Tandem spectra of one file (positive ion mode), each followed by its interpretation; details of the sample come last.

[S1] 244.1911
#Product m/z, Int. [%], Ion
55.0537, 16, C4H7+
57.0690, 15, C4H9+
69.0710, 19, 
81.0701, 27, C6H9+
83.0863, 26, C6H11+
93.0694, 32, C7H9+
95.0849, 64, C7H11+
97.0648, 21, C6H9O+
97.1018, 33, C7H13+
100.0768, 12, 
107.0855, 28, C8H11+
110.0963, 12, C7H12N+
111.0820, 17, 
114.0900, 12, 
120.0796, 25, 
121.1012, 14, C9H13+
124.1098, 16, 
124.1169, 21, 
135.1169, 15, C10H15+
154.0726, 12, 
163.1490, 62, C12H19+
173.1327, 15, C13H17+
180.1746, 81, C12H22N+
181.1589, 38, C12H21O+
181.1768, 17, 
198.1846, 25, C12H24NO+
226.1810, 100, C13H24NO2+
227.1808, 26, 
Interpretation: Ion C13H26NO3+, likely [M+H]+ of C13H25NO3; structure open. Confidence 0.94. Observed at 7.8 min.
Ranked candidates for C13H25NO3 [M+H]+: 0.21 13-amino-13-oxotridecanoic acid, NC(=O)CCCCCCCCCCCC(=O)O (in silico); 0.79 none of these

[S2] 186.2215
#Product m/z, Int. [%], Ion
55.9343, 4, 
57.0701, 100, C4H9+
58.0719, 5, 
71.0854, 14, C5H11+
84.9593, 7, 
85.1009, 12, C6H13+
86.9979, 4, 
90.9493, 6, 
97.9924, 6, 
100.0252, 4, 
102.9708, 4, 
108.9594, 7, 
113.9629, 4, 
118.9457, 5, 
126.9680, 4, 
133.9766, 5, 
134.9675, 6, 
136.0457, 14, 
136.9574, 9, 
138.9880, 5, 
141.9572, 4, 
148.9633, 5, 
150.9787, 6, 
153.9579, 5, 
157.0664, 5, 
169.0397, 4, 
184.0946, 4, 
186.2188, 23, 
Interpretation: The ion is C12H28N+. Confidence 1.00. Observed at 7.9 min.

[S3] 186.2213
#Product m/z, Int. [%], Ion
55.0536, 4, 
56.9380, 4, 
57.0701, 100, C4H9+
58.0726, 4, 
71.0860, 27, C5H11+
79.0571, 4, 
84.9596, 14, 
85.1001, 6, 
86.0960, 3, 
102.9685, 4, 
108.9584, 9, 
116.0589, 5, 
116.9724, 5, 
118.9669, 4, 
120.9849, 4, 
129.0358, 6, 
131.1210, 4, 
131.9841, 3, 
136.0451, 8, 
138.9899, 10, 
141.8986, 6, 
146.0280, 4, 
148.9607, 4, 
150.9630, 5, 
152.0240, 3, 
152.9711, 3, 
180.0207, 5, 
186.2214, 37, C12H28N+ (precursor)
Interpretation: The ion is C12H28N+. Confidence 1.00. Observed at 8.0 min.

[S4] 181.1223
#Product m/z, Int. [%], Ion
55.0546, 13, C4H7+
79.0543, 17, C6H7+
81.0706, 14, C6H9+
91.0542, 31, C7H7+
92.0567, 15, 
93.0704, 44, C7H9+
95.0872, 30, 
105.0457, 18, 
105.0698, 29, C8H9+
107.0858, 94, C8H11+
108.9570, 16, 
111.0440, 13, C6H7O2+
115.0523, 13, 
120.0955, 15, 
121.0656, 16, C8H9O+
121.1002, 24, C9H13+
123.0852, 20, 
132.9647, 15, 
135.1162, 100, C10H15+
136.1203, 13, 
139.0759, 27, C8H11O2+
145.1010, 33, C11H13+
157.0621, 29, 
163.1109, 63, C11H15O+
166.0668, 13, 
168.0722, 19, 
174.9899, 16, 
181.1210, 87, C11H17O2+ (precursor)
Interpretation: Ion C11H17O2+, likely [M+H]+ of C11H16O2; structure open. Confidence 0.95. Observed at 8.0 min.
Ranked candidates for C11H16O2 [M+H]+: 0.14 Dihydroactinidiolide, CC1(C)CCCC2(C)OC(=O)C=C12; 0.86 none of these

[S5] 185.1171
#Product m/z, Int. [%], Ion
55.0544, 9, C4H7+
57.0338, 6, C3H5O+
57.0700, 22, C4H9+
83.0479, 4, 
84.9601, 4, 
85.1012, 3, 
90.9478, 2, 
91.0541, 8, C7H7+
107.0861, 9, C8H11+
108.9588, 3, 
109.1032, 3, 
111.0438, 100, C6H7O2+
112.0475, 5, 
112.0579, 2, 
115.0533, 4, 
120.9823, 2, 
125.0586, 3, 
125.0973, 4, 
126.9748, 2, 
134.9625, 2, 
135.0794, 4, 
136.0456, 4, 
138.9909, 7, 
150.9816, 2, 
153.0906, 19, C9H13O2+
154.0932, 4, 
180.0282, 2, 
183.0904, 5, 
Interpretation: The ion is C10H17O3+. Confidence 0.98. Observed at 8.0 min.

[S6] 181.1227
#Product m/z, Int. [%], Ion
55.9908, 7, 
79.0539, 19, C6H7+
81.0690, 9, C6H9+
91.0541, 38, C7H7+
93.0688, 42, 
94.0722, 11, 
95.0855, 17, C7H11+
105.0704, 18, C8H9+
107.0852, 51, C8H11+
108.9603, 14, 
111.0476, 18, 
114.9534, 8, 
115.0551, 17, C9H7+
117.0667, 8, 
119.0814, 11, 
120.0630, 8, 
121.0645, 13, C8H9O+
121.1008, 22, C9H13+
135.1164, 74, C10H15+
136.1226, 12, 
139.0748, 17, C8H11O2+
145.0999, 22, 
148.0598, 13, 
151.0766, 7, 
157.0636, 12, 
163.1105, 39, 
174.9839, 8, 
181.1220, 100, C11H17O2+ (precursor)
Interpretation: Ion C11H17O2+, likely [M+H]+ of C11H16O2; structure open. Confidence 0.95. Observed at 8.0 min.
Ranked candidates for C11H16O2 [M+H]+: 0.14 Dihydroactinidiolide, CC1(C)CCCC2(C)OC(=O)C=C12; 0.86 none of these

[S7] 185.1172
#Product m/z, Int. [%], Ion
55.0540, 11, C4H7+
56.9651, 2, 
57.0343, 7, C3H5O+
57.0708, 2, 
79.0540, 2, 
83.0486, 3, 
84.9598, 3, 
91.0541, 8, C7H7+
105.0702, 3, 
107.0884, 5, 
108.9577, 3, 
109.0654, 4, 
111.0439, 100, C6H7O2+
112.0473, 6, 
115.0543, 2, 
116.9787, 2, 
125.0588, 4, C7H9O2+
125.0966, 5, C8H13O+
135.0786, 5, 
136.0488, 2, 
136.9603, 2, 
138.9911, 3, 
146.9663, 2, 
150.9766, 2, 
153.0906, 20, C9H13O2+
154.0929, 2, 
167.1062, 2, 
183.0927, 3, 
Interpretation: The ion is C10H17O3+. Confidence 0.98. Observed at 8.0 min.

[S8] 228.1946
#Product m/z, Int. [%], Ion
55.0545, 17, C4H7+
56.0600, 7, 
67.0550, 10, C5H7+
69.0709, 6, 
81.0704, 46, C6H9+
83.0541, 9, 
83.0859, 14, C6H11+
90.9831, 8, 
91.0550, 15, C7H7+
93.0699, 11, C7H9+
95.0857, 100, C7H11+
96.0897, 9, 
97.0615, 7, 
97.1010, 24, C7H13+
107.0848, 7, C8H11+
109.1006, 54, C8H13+
111.0802, 6, C7H11O+
111.1233, 7, 
119.0846, 9, C9H11+
121.1037, 8, 
123.1158, 14, 
125.0726, 7, 
146.9573, 10, 
147.1154, 7, 
151.1459, 8, 
175.1471, 19, C13H19+
181.9516, 18, 
196.9375, 8, 
Interpretation: The ion is C13H26NO2+. Confidence 0.97. Observed at 8.1 min.

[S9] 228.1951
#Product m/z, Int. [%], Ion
55.0172, 3, 
55.0540, 16, C4H7+
67.0546, 10, C5H7+
79.0545, 10, C6H7+
79.1049, 4, 
81.0702, 37, C6H9+
82.0719, 3, 
82.0775, 5, 
83.0856, 14, C6H11+
85.0644, 6, C5H9O+
91.0547, 7, C7H7+
93.0688, 11, 
95.0852, 100, C7H11+
96.0888, 10, 
97.1009, 9, C7H13+
105.0694, 4, C8H9+
107.0847, 5, C8H11+
109.1013, 35, C8H13+
110.1089, 3, 
123.1167, 7, C9H15+
126.9750, 4, 
133.1005, 9, C10H13+
137.0949, 3, 
147.1202, 5, 
151.1468, 3, 
164.0423, 3, 
175.1454, 6, 
181.9486, 4, 
Interpretation: The ion is C13H26NO2+. Confidence 1.00. Observed at 8.2 min.

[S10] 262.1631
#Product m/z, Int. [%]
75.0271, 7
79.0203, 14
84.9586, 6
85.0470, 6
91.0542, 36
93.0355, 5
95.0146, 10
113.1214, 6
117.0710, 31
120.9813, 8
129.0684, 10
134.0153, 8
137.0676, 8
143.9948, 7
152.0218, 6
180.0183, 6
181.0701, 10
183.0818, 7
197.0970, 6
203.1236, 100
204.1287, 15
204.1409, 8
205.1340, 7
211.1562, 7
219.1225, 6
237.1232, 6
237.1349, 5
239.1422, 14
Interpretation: Unknown. Observed at 8.2 min.

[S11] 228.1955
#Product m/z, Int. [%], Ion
55.0538, 49, C4H7+
57.0341, 3, 
57.0702, 5, C4H9+
58.0657, 4, C3H8N+
67.0541, 28, C5H7+
68.0578, 4, 
69.0692, 11, C5H9+
79.0547, 6, C6H7+
81.0696, 42, C6H9+
83.0851, 22, C6H11+
85.0642, 4, C5H9O+
91.0537, 5, C7H7+
93.0694, 8, C7H9+
95.0852, 100, C7H11+
96.0889, 7, 
97.0649, 5, C6H9O+
97.1014, 17, C7H13+
107.0860, 6, C8H11+
109.1012, 50, C8H13+
110.1053, 5, 
111.0814, 4, 
119.0854, 4, C9H11+
123.1166, 11, C9H15+
133.1005, 7, C10H13+
147.1163, 4, 
151.1492, 3, 
175.1482, 13, C13H19+
193.1616, 7, 
Interpretation: The ion is C13H26NO2+. Likely class: Fatty Acyls. Confidence 1.00. Observed at 8.2 min.

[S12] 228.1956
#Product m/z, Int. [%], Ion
55.0541, 42, C4H7+
57.0693, 3, 
58.0647, 4, 
67.0541, 26, C5H7+
69.0698, 10, C5H9+
79.0542, 8, C6H7+
81.0698, 47, C6H9+
82.0721, 3, 
83.0856, 20, C6H11+
85.0641, 3, 
91.0550, 4, 
93.0702, 9, C7H9+
95.0854, 100, C7H11+
96.0886, 6, 
97.0651, 3, 
97.1014, 15, C7H13+
105.0681, 3, 
107.0866, 3, 
109.1015, 55, C8H13+
110.1060, 3, 
111.0798, 3, 
119.0845, 7, C9H11+
123.1160, 10, C9H15+
133.1012, 6, C10H13+
137.0954, 3, 
149.1350, 3, 
175.1478, 13, C13H19+
193.1560, 5, 
Interpretation: The ion is C13H26NO2+. Confidence 1.00. Observed at 8.2 min.

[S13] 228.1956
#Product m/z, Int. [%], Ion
55.0543, 46, C4H7+
57.0701, 6, C4H9+
58.0655, 7, C3H8N+
67.0541, 28, C5H7+
69.0700, 9, C5H9+
79.0539, 7, C6H7+
81.0695, 39, C6H9+
82.0740, 4, 
83.0859, 23, C6H11+
91.0544, 4, 
93.0704, 8, C7H9+
95.0856, 100, C7H11+
96.0890, 6, 
97.1014, 18, C7H13+
105.0703, 3, 
107.0858, 4, 
109.1013, 52, C8H13+
110.1055, 3, 
111.0801, 4, 
119.0851, 4, C9H11+
121.1012, 3, 
123.0802, 3, 
123.1177, 7, C9H15+
133.1008, 9, C10H13+
137.0943, 3, 
147.1146, 4, 
175.1483, 11, C13H19+
193.1578, 4, C13H21O+
Interpretation: The ion is C13H26NO2+. Confidence 1.00. Observed at 8.3 min.

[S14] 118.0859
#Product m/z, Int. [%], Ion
51.0234, 15, C4H3+
55.0546, 16, C4H7+
57.9458, 16, 
58.0595, 4, 
58.0659, 31, C3H8N+
59.0742, 5, 
60.0436, 63, C2H6NO+
72.0809, 18, C4H10N+
76.9264, 9, 
78.0361, 5, 
91.0554, 8, 
94.9417, 4, 
97.0083, 16, 
97.0274, 6, 
97.9891, 4, 
100.0275, 5, 
101.0610, 13, 
102.0108, 5, 
106.0320, 6, 
108.9517, 4, 
108.9587, 10, 
110.9524, 4, 
111.9444, 6, 
112.9546, 11, 
115.0532, 16, 
116.0165, 8, 
116.1059, 14, 
118.0858, 100, C5H12NO2+ (precursor)
Interpretation: The ion is C5H12NO2+. Confidence 1.00. Observed at 8.3 min.

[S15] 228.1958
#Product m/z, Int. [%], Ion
55.0545, 12, C4H7+
67.0532, 18, C5H7+
79.0551, 8, C6H7+
81.0693, 25, C6H9+
83.0872, 30, 
91.0542, 19, C7H7+
93.0720, 8, 
95.0854, 100, C7H11+
96.0872, 9, 
97.1005, 16, C7H13+
99.0806, 8, C6H11O+
105.0736, 9, 
106.9418, 8, 
109.1012, 27, C8H13+
118.9669, 9, 
123.1185, 15, 
123.9455, 9, 
134.9605, 8, 
159.1130, 9, 
171.9774, 9, 
174.1309, 14, 
175.1468, 19, 
176.9979, 10, 
180.0134, 7, 
181.0950, 10, 
181.9521, 14, 
203.8878, 9, 
211.1740, 8, 
Interpretation: The ion is C13H26NO2+. Confidence 0.98. Observed at 8.4 min.

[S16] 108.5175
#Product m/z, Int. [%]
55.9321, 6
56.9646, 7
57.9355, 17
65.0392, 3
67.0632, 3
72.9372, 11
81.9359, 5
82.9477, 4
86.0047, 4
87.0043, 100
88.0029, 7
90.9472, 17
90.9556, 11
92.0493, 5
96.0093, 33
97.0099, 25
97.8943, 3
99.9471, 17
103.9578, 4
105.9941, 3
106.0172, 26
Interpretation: Unknown. Observed at 8.6 min.

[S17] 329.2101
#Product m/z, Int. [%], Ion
93.0697, 2, 
95.0491, 3, 
95.0853, 3, 
107.0846, 4, 
109.1014, 6, C8H13+
119.0848, 5, C9H11+
121.0636, 6, 
122.0722, 4, 
123.0440, 100, C7H7O2+
123.1158, 3, 
124.0472, 11, 
124.0889, 3, 
135.0797, 46, C9H11O+
136.0874, 9, 
137.0954, 25, C9H13O+
138.0978, 3, 
149.0609, 6, 
149.0957, 3, 
177.0917, 3, 
177.1630, 10, C13H21+
179.1441, 3, 
189.1640, 3, 
191.1423, 3, 
205.1593, 17, C14H21O+
206.1660, 37, C14H22O+•
207.1740, 11, C14H23O+
311.2010, 7, C21H27O2+
329.2103, 11, C21H29O3+ (precursor)
Interpretation: The ion is C21H29O3+. Confidence 1.00. Observed at 8.7 min.

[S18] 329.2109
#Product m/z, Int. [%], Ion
81.0707, 2, 
95.0485, 3, 
95.0861, 3, 
107.0845, 2, 
109.1006, 3, 
119.0853, 6, C9H11+
121.0647, 7, C8H9O+
122.0733, 4, 
123.0437, 100, C7H7O2+
123.1172, 4, 
124.0468, 7, 
124.0875, 3, 
135.0798, 39, C9H11O+
136.0879, 9, 
137.0958, 22, C9H13O+
149.0585, 5, 
149.1348, 2, 
163.1115, 3, 
177.1634, 8, C13H21+
189.1641, 6, C14H21+
191.0715, 4, 
191.1446, 3, 
205.0862, 3, 
205.1577, 15, C14H21O+
206.1662, 38, C14H22O+•
207.1719, 12, 
311.2002, 8, C21H27O2+
329.2095, 13, C21H29O3+ (precursor)
Interpretation: The ion is C21H29O3+. Confidence 1.00. Observed at 8.7 min.

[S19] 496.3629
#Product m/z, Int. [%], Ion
81.0696, 6, C6H9+
85.0281, 3, C4H5O2+
91.0379, 2, 
91.0542, 3, C7H7+
93.0695, 4, C7H9+
94.0721, 2, 
95.0857, 6, C7H11+
97.0277, 2, C5H5O2+
100.1117, 11, C6H14N+
105.0703, 2, C8H9+
107.0846, 2, C8H11+
109.1008, 4, C8H13+
110.1089, 2, 
121.1033, 4, 
129.0526, 2, 
135.1175, 2, C10H15+
144.1027, 8, C7H14NO2+
162.1145, 4, 
218.1374, 4, C10H20NO4+
236.1485, 27, C10H22NO5+
237.1603, 2, 
261.2186, 2, 
304.0885, 3, 
304.1021, 3, 
328.2329, 2, 
335.2646, 5, 
447.3073, 2, 
496.3613, 100, C28H50NO6+ (precursor)
Interpretation: Level 3: LDGTS 18:3 | C28H49NO6 | [M+H]+. Observed at 8.8 min.

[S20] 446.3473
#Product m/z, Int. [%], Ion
57.0697, 2, C4H9+
58.0649, 1, C3H8N+
60.0820, 1, 
71.0857, 1, C5H11+
85.0291, 1, C4H5O2+
85.1010, 1, C6H13+
95.0859, 1, C7H11+
100.1127, 7, C6H14N+
109.1007, 1, C8H13+
111.1167, 1, C8H15+
123.1176, 1, C9H15+
142.1529, 1, 
144.1018, 5, C7H14NO2+
145.1170, 1, 
147.1257, 1, 
159.0677, 1, 
162.1150, 1, 
211.2050, 1, C14H27O+
236.1491, 11, C10H22NO5+
237.1603, 3, 
285.2439, 3, C17H33O3+
286.2489, 1, 
286.2586, 1, 
287.2510, 1, 
326.2893, 1, 
406.1837, 1, 
428.3434, 1, 
446.3466, 100, C24H48NO6+ (precursor)
Interpretation: Fragments are those of a lyso-DGTS or lyso-DGTA betaine lipid. Mass fits LDGTS 14:0, C24H47NO6, as [M+H]+. Observed at 8.8 min.

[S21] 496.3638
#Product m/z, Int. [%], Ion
79.0538, 1, C6H7+
81.0696, 2, C6H9+
85.0286, 3, C4H5O2+
91.0405, 2, 
93.0686, 3, 
95.0856, 4, C7H11+
100.1125, 10, C6H14N+
105.0711, 1, 
107.0915, 1, 
109.1014, 2, C8H13+
121.1003, 3, C9H13+
127.0370, 1, 
135.1199, 2, 
136.1298, 2, 
144.1023, 6, C7H14NO2+
159.1167, 1, C12H15+
162.1120, 5, C7H16NO3+
218.1403, 2, 
236.1494, 18, C10H22NO5+
237.1547, 2, 
243.2150, 1, 
261.2331, 2, 
304.0954, 2, 
304.1035, 2, 
311.0784, 2, 
335.2614, 4, 
336.2647, 2, 
496.3642, 100, C28H50NO6+ (precursor)
Interpretation: [M+H]+ of LDGTS 18:3, C28H49NO6 (rule-based lipid annotation). Double-bond position and branching are not determined. Observed at 8.8 min.

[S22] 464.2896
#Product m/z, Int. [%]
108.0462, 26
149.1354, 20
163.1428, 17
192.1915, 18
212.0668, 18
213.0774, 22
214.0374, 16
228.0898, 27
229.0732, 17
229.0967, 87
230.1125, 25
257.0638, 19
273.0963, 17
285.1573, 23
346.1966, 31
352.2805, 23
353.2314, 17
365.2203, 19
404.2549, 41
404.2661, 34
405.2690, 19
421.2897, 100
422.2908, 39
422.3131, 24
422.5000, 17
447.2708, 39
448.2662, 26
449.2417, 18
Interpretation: Unassigned. Observed at 8.9 min.

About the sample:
Sample origin: Dictyotales
Mass spectrometer: UHPLC-ESI-MS qTof
Preparation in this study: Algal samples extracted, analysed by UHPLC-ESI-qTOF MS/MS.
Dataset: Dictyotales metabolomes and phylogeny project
